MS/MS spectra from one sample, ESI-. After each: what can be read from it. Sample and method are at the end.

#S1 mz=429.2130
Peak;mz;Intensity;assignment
1;59.0139;1000;C2H3O2-
2;89.0245;244;C3H5O3-
3;71.0139;179;C3H3O2-
4;101.0245;87;C4H5O3-
5;119.0352;83;C4H7O4-
6;223.1340;72;C13H19O3-
7;267.1245;71;C14H19O5- loss of C7H14O4
8;113.0245;66;C5H5O3-
9;179.0565;51;C6H11O6-
10;249.1128;33;
Likely formula C21H34O9 ([M-H]-, ion C21H33O9-). Collision energy 27.5.

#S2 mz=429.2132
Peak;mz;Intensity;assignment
1;59.0138;1000;C2H3O2-
2;89.0245;381;C3H5O3-
3;249.1133;369;C14H17O4- loss of C7H16O5
4;71.0139;345;C3H3O2-
5;205.1233;267;C13H17O2-
6;101.0246;178;C4H5O3-
7;161.1338;163;C12H17-
8;119.0351;154;C4H7O4-
9;113.0245;116;C5H5O3-
10;223.1339;57;C13H19O3-
Likely formula C21H34O9 ([M-H]-, ion C21H33O9-). Collision energy 27.5.

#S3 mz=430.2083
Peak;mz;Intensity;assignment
1;59.0138;1000;C2H3O2-
2;71.0139;348;C3H3O2-
3;89.0244;319;C3H5O3-
4;113.0243;211;C5H5O3-
5;101.0247;146;C4H5O3-
6;171.0667;142;C8H11O4-
7;119.0352;131;C4H7O4-
8;127.0768;113;C7H11O2-
9;85.0294;106;C4H5O2-
10;73.0297;104;C3H5O2-
Composition C20H32NO9-; not identified further. Collision energy 27.5.

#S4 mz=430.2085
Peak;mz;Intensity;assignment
1;59.0138;1000;C2H3O2-
2;169.0145;704;C7H5O5-
3;89.0245;694;C3H5O3-
4;125.0246;625;C6H5O3-
5;71.0138;583;C3H3O2-
6;123.0090;366;
7;124.0170;348;C6H4O3-•
8;101.0246;333;C4H5O3-
9;119.0349;286;C4H7O4-
10;179.0569;286;C6H11O6-
C20H32NO9- fits the precursor and fragments; [M-H]- of C20H33NO9. Structure not assigned. Collision energy 27.5.

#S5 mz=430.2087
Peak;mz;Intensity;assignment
1;59.0138;1000;C2H3O2-
2;89.0245;661;C3H5O3-
3;71.0139;593;C3H3O2-
4;123.0088;393;
5;125.0250;376;C6H5O3-
6;169.0145;376;C7H5O5-
7;101.0244;345;C4H5O3-
8;179.0559;299;C6H11O6-
9;124.0167;249;C6H4O3-•
10;151.0037;225;
Composition C20H32NO9-; not identified further. Collision energy 27.5.

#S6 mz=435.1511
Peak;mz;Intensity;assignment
1;165.0558;1000;C9H9O3-
2;150.0325;382;C8H6O3-•
3;195.0666;344;C10H11O4-
4;149.0244;228;C8H5O3-
5;327.1095;212;C15H19O8- loss of C3H8O4
6;164.0483;178;C9H8O3-•
7;161.0460;53;C6H9O5-
8;162.0330;47;
9;59.0138;46;C2H3O2-
10;87.0089;44;C3H3O3-
Composition C18H27O12-; not identified further. Class: Organooxygen compounds. Collision energy 27.5.

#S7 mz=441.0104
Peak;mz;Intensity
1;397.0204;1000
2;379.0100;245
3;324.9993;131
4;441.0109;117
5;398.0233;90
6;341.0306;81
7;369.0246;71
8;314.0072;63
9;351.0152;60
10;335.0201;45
No annotation. Collision energy 27.5.

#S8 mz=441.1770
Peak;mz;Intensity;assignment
1;441.1772;1000;C21H29O10- precursor
2;59.0138;514;C2H3O2-
3;217.1232;439;C14H17O2-
4;71.0139;297;C3H3O2-
5;89.0246;281;C3H5O3-
6;125.0245;217;C6H5O3-
7;169.0145;213;C7H5O5-
8;151.0766;201;C9H11O2-
9;101.0245;166;C4H5O3-
10;235.1339;108;C14H19O3-
Likely formula C21H30O10 ([M-H]-, ion C21H29O10-). Collision energy 27.5.

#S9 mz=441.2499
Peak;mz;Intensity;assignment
1;59.0139;1000;C2H3O2-
2;101.0244;58;C4H5O3-
3;71.0140;43;C3H3O2-
4;73.0294;37;
5;89.0246;29;
6;85.0295;25;
7;113.0245;25;
8;125.0247;22;
9;169.0144;16;
10;123.0087;15;
Likely formula C23H38O8 ([M-H]-, ion C23H37O8-). Collision energy 27.5.

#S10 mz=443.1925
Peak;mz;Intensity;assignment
1;59.0138;1000;C2H3O2-
2;89.0245;579;C3H5O3-
3;71.0139;484;C3H3O2-
4;263.1290;366;C15H19O4- loss of C6H12O6
5;187.1130;343;C13H15O-
6;101.0245;250;C4H5O3-
7;113.0246;202;C5H5O3-
8;119.0352;201;C4H7O4-
9;219.1391;124;C14H19O2-
10;99.0454;100;C5H7O2-
Likely formula C21H32O10 ([M-H]-, ion C21H31O10-). Collision energy 27.5.

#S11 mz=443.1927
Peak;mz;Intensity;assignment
1;443.1927;1000;C21H31O10- precursor
2;59.0139;709;C2H3O2-
3;363.0759;409;
4;71.0139;275;C3H3O2-
5;96.9602;267;
6;101.0246;203;C4H5O3-
7;89.0245;193;C3H5O3-
8;85.0296;91;C4H5O2-
9;169.0142;81;C7H5O5-
10;119.0351;77;C4H7O4-
Likely formula C21H32O10 ([M-H]-, ion C21H31O10-). Collision energy 27.5.
Ranked candidates for C21H32O10 [M-H]-: dihydrophaseic acid 4-O-glucoside, CC(C=CC1(O)C2(C)COC1(C)CC(OC1OC(CO)C(O)C(O)C1O)C2)=CC(=O)O (0.15); other (0.85)

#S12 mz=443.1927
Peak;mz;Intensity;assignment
1;443.1925;1000;C21H31O10- precursor
2;123.0090;203;
3;169.0144;191;C7H5O5-
4;125.0246;164;C6H5O3-
5;151.0039;137;
6;124.0168;132;C6H4O3-•
7;59.0139;81;C2H3O2-
8;168.0067;48;C7H4O5-•
9;141.0197;43;C6H5O4-
10;139.0040;36;
Likely formula C21H32O10 ([M-H]-, ion C21H31O10-). Collision energy 27.5.
Ranked candidates for C21H32O10 [M-H]-: CCCCCCCCOC1OC(COC(=O)c2cc(O)c(O)c(O)c2)C(O)C(O)C1O (in silico) (0.07); CC(C)OC1OC(OC(C)C)C(OC(C)C)C(O)C1OC(=O)c1cc(O)c(O)c(O)c1 (0.06); other (0.87)

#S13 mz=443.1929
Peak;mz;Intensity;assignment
1;443.1927;1000;C21H31O10- precursor
2;123.0090;189;
3;169.0144;169;C7H5O5-
4;125.0247;133;C6H5O3-
5;151.0041;114;
6;124.0169;108;C6H4O3-•
7;61.9883;49;
8;59.0138;47;C2H3O2-
9;139.0040;34;
10;140.0119;33;C6H4O4-•
Composition C21H31O10-; not identified further. Collision energy 27.5.

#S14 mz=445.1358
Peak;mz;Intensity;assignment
1;161.0459;1000;C6H9O5-
2;71.0139;924;C3H3O2-
3;169.0144;891;C7H5O5-
4;107.0504;753;C7H7O-
5;125.0247;740;C6H5O3-
6;101.0245;454;C4H5O3-
7;85.0296;433;C4H5O2-
8;59.0139;417;C2H3O2-
9;113.0246;414;C5H5O3-
10;73.0296;384;C3H5O2-
Likely formula C19H26O12 ([M-H]-, ion C19H25O12-). Class: Organooxygen compounds. Collision energy 27.5.

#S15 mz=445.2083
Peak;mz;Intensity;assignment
1;283.1554;1000;C15H23O5- loss of C6H10O5
2;73.0295;697;C3H5O2-
3;59.0138;330;C2H3O2-
4;209.1186;218;C12H17O3-
5;445.2040;150;C21H33O10- precursor
6;71.0138;149;C3H3O2-
7;89.0246;146;C3H5O3-
8;221.1545;140;C14H21O2-
9;265.1443;128;C15H21O4- loss of C6H12O6
10;137.0247;127;C7H5O3-
Likely formula C21H34O10 ([M-H]-, ion C21H33O10-). Collision energy 27.5.

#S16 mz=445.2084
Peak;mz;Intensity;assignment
1;59.0139;1000;C2H3O2-
2;89.0245;99;C3H5O3-
3;209.1185;87;C12H17O3-
4;71.0139;83;C3H3O2-
5;101.0245;61;C4H5O3-
6;119.0351;53;C4H7O4-
7;205.1241;39;
8;113.0244;36;
9;187.1133;28;
10;385.1897;26;
Likely formula C21H34O10 ([M-H]-, ion C21H33O10-). Collision energy 27.5.
Ranked candidates: CC(C=CC1(O)C(C)(C)CC(OC2OC(CO)C(O)C(O)C2O)CC1(C)O)=CC(=O)O as [M-H]- (0.05); CC(=O)C=CC=C1C(C)(C)CC(OC2OC(CO)C(O)C(O)C2O)CC1(C)O as [M+HCOO]- (0.04); CC(=CCC(COC1OC(CO)C(O)C(O)C1O)C(C)C(=O)O)CC1CC(C)C(=O)O1 as [M-H]- (0.03); other (0.88)

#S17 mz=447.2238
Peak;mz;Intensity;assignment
1;71.0139;1000;C3H3O2-
2;447.2239;806;C21H35O10- precursor
3;59.0138;647;C2H3O2-
4;101.0245;641;C4H5O3-
5;161.0457;514;C6H9O5-
6;73.0295;448;C3H5O2-
7;89.0245;403;C3H5O3-
8;85.0296;381;C4H5O2-
9;113.0246;378;C5H5O3-
10;315.1815;358;C16H27O6- loss of C5H8O4
Likely formula C21H36O10 ([M-H]-, ion C21H35O10-). Class: Prenol lipids. Collision energy 27.5.

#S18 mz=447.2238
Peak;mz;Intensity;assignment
1;59.0139;1000;C2H3O2-
2;299.9912;128;
3;387.2028;73;C19H31O8- loss of C2H4O2
4;71.0138;53;C3H3O2-
5;300.9982;40;
6;89.0246;36;
7;101.0246;34;
8;161.0457;33;
9;113.0246;22;
10;85.0297;15;
Composition C21H35O10-; not identified further. Class: Prenol lipids. Collision energy 27.5.

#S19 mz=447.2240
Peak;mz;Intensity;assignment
1;59.0139;1000;C2H3O2-
2;299.9914;253;
3;300.9987;74;
4;387.2033;74;C19H31O8- loss of C2H4O2
5;71.0139;43;C3H3O2-
6;101.0246;35;
7;161.0458;35;
8;89.0246;28;
9;113.0249;19;
10;85.0297;14;
Composition C21H35O10-; not identified further. Collision energy 27.5.

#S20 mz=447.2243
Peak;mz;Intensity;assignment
1;59.0139;1000;C2H3O2-
2;89.0245;143;C3H5O3-
3;179.0563;94;C6H11O6-
4;71.0139;76;C3H3O2-
5;119.0352;59;C4H7O4-
6;101.0245;48;C4H5O3-
7;113.0246;43;C5H5O3-
8;143.0353;18;
9;161.0457;17;
10;125.0244;14;
Composition C21H35O10-; not identified further. Collision energy 27.5.

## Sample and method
Species named by the depositors: Stachyurus yunnanensis
Acquired on: Q Exactive
Dataset: Reference metabolome of Stachyurus yunnanensis, several tissues, redundant spectra removed
